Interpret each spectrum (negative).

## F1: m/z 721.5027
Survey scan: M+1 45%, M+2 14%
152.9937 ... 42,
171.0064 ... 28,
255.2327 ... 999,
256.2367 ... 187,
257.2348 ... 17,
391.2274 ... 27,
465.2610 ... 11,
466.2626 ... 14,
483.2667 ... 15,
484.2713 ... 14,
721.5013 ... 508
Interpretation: C38H75O10P, seen as [M-H]-: PG 16:0_16:0. Observed at 237 s. Collision energy 20.
Peak formulas, by exact mass: 171.0064 C3H8O6P-; 255.2327 C16H31O2-; 465.2610 C22H42O8P-; 721.5013 C38H74O10P- precursor

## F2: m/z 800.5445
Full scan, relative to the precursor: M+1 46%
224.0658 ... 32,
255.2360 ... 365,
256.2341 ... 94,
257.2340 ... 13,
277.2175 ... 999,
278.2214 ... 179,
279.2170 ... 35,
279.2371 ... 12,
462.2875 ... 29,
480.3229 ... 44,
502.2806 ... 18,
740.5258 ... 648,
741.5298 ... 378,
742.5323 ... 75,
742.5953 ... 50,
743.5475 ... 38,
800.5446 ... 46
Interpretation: Ion C43H79NO10P-, likely [M+HCOO]- of C42H78NO8P; structure open. Observed at 235 s. Collision energy 20.
Peak formulas, by exact mass: 277.2175 C18H29O2-; 740.5258 C41H75NO8P- (loss of C2H4O2); 741.5298 C41H76NO8P-•; 800.5446 C43H79NO10P- precursor

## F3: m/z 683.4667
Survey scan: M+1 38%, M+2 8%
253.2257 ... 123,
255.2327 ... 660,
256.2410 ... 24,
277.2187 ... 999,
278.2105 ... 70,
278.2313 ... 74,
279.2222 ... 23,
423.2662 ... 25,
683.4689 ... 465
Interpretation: Ion C38H68O8P-, likely [M-H]- of C38H69O8P; structure open. Observed at 234 s. Collision energy 20.
Chance of each structure for C38H69O8P [M-H]-: 10% CCCCCC=CCC=CCC=CCCCCC(=O)OC(COC(=O)CCCCCCCCCCCCCCC)COP(=O)(O)OC (in silico); 7% CCC=CCC=CCC=CCCCCCCCC(=O)OCC(COP(=O)(O)OC)OC(=O)CCCCCCCCCCCCCCC (in silico); 83% not listed
Peak formulas, by exact mass: 255.2327 C16H31O2-; 277.2187 C18H29O2-; 683.4689 C38H68O8P- precursor

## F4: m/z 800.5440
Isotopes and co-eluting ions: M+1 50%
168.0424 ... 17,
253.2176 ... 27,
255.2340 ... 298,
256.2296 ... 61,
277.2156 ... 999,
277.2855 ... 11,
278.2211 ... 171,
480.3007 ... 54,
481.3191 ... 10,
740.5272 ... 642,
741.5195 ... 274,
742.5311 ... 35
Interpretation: Fragments are those of a phosphatidylcholine. Mass fits PC 16:0_18:3, C42H78NO8P, as [M+HCOO]-. Chain lengths come from the fragments; sn-positions and double-bond positions are open. Observed at 237 s. Collision energy 20.
Peak formulas, by exact mass: 255.2340 C16H31O2-; 256.2296 C15H30NO2-; 277.2156 C18H29O2-; 740.5272 C41H75NO8P- (loss of C2H4O2)

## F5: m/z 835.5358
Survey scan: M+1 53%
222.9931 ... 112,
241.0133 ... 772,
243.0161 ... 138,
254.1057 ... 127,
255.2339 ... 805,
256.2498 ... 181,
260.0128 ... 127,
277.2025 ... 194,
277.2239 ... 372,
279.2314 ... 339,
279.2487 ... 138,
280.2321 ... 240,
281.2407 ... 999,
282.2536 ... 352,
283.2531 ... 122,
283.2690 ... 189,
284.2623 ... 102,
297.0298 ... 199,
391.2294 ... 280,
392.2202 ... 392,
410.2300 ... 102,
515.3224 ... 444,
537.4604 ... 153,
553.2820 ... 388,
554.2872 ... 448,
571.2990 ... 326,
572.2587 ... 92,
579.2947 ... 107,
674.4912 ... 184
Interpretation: Ion C43H80O13P-, likely [M-H]- of C43H81O13P; structure open. Observed at 237 s. Collision energy 20.
Peak formulas, by exact mass: 255.2339 C16H31O2-; 277.2025 C14H29O5-; 279.2314 C18H31O2-; 391.2294 C26H31O3-; 392.2202 C22H32O6-•; 410.2300 C22H34O7-•; 515.3224 C27H47O9-; 553.2820 C25H46O11P-; 579.2947 C27H48O11P-

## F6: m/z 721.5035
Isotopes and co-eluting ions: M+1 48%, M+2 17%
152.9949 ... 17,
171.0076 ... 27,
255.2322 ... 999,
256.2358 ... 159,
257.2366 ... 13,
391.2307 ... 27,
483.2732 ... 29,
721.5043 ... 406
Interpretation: Head-group and chain ions give phosphatidylglycerol (or its isomer BMP): PG 16:0_16:0, C38H75O10P, [M-H]-. The spectrum gives chain length, not branching or attachment site. Observed at 235 s. Collision energy 20.
Peak formulas, by exact mass: 255.2322 C16H31O2-; 721.5043 C38H74O10P- precursor

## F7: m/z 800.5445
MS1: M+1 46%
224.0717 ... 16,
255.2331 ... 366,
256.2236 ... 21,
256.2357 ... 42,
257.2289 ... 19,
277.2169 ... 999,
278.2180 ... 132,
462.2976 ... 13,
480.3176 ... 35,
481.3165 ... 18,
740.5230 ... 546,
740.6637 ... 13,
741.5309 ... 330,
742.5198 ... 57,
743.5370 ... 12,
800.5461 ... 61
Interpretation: Level 3: PC 16:0_18:3 | C42H78NO8P | [M+HCOO]-. Observed at 236 s. Collision energy 20.
Peak formulas, by exact mass: 255.2331 C16H31O2-; 277.2169 C18H29O2-; 740.5230 C41H75NO8P- (loss of C2H4O2); 741.5309 C41H76NO8P-•; 800.5461 C43H79NO10P- precursor

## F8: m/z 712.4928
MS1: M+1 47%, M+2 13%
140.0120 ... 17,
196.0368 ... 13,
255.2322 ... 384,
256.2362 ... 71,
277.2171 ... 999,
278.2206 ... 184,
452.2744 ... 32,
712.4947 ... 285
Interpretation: Lipid: PE 16:0_18:3 (C39H72NO8P, [M-H]-). Observed at 238 s. Collision energy 20.
Peak formulas, by exact mass: 255.2322 C16H31O2-; 277.2171 C18H29O2-; 712.4947 C39H71NO8P- precursor

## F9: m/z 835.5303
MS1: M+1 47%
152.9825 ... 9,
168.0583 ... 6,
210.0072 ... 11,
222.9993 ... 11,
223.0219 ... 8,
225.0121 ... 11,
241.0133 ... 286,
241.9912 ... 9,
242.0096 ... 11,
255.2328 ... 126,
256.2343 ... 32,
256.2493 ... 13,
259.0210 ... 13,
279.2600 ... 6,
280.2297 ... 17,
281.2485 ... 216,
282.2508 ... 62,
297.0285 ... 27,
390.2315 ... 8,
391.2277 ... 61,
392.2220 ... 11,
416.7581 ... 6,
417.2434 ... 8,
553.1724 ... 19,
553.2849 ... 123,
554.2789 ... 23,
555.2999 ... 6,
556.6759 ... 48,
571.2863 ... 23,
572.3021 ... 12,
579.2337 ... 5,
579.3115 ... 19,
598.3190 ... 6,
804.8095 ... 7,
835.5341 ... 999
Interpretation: Head-group and chain ions give phosphatidylinositol: PI 16:0_18:1, C43H81O13P, [M-H]-. Observed at 236 s. Collision energy 20.
Peak formulas, by exact mass: 255.2328 C16H31O2-; 281.2485 C18H33O2-; 571.2863 C25H48O12P-; 579.3115 C24H52O13P-; 835.5341 C43H80O13P- precursor

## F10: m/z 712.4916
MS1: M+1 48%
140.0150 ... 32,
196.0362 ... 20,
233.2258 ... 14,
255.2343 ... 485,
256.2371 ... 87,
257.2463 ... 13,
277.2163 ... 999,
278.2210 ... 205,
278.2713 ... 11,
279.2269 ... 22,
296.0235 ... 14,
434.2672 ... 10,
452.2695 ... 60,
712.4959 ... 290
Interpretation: Lipid: PE 16:0_18:3 (C39H72NO8P, [M-H]-). Observed at 237 s. Collision energy 20.
Peak formulas, by exact mass: 255.2343 C16H31O2-; 277.2163 C18H29O2-; 712.4959 C39H71NO8P- precursor

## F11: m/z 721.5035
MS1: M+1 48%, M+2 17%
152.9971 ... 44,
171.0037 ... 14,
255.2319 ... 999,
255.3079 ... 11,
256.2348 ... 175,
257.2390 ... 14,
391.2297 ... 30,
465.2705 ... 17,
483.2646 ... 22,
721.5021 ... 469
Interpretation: PG 16:0_16:0, C38H75O10P, [M-H]-; phosphatidylglycerol (or its isomer BMP) by its class-specific fragments. Observed at 235 s. Collision energy 20.
Peak formulas, by exact mass: 152.9971 C3H6O5P-; 255.2319 C16H31O2-; 721.5021 C38H74O10P- precursor

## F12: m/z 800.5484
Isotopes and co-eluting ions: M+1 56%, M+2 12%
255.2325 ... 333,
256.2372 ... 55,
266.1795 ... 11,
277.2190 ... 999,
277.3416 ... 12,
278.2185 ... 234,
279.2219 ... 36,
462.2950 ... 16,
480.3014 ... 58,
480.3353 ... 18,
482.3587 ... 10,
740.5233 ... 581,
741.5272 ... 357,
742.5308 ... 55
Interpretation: [M+HCOO]- of PC 16:0_18:3, C42H78NO8P (rule-based lipid annotation). Double-bond positions are not determined. Observed at 239 s. Collision energy 20.
Peak formulas, by exact mass: 255.2325 C16H31O2-; 277.2190 C18H29O2-; 740.5233 C41H75NO8P- (loss of C2H4O2); 741.5272 C41H76NO8P-•

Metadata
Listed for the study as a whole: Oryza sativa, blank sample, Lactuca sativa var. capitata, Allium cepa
Instrument: Waters Xevo G2 Q-Tof
Sample metadata: organism: Cucurbita maxima; tissue: pericarp
Study: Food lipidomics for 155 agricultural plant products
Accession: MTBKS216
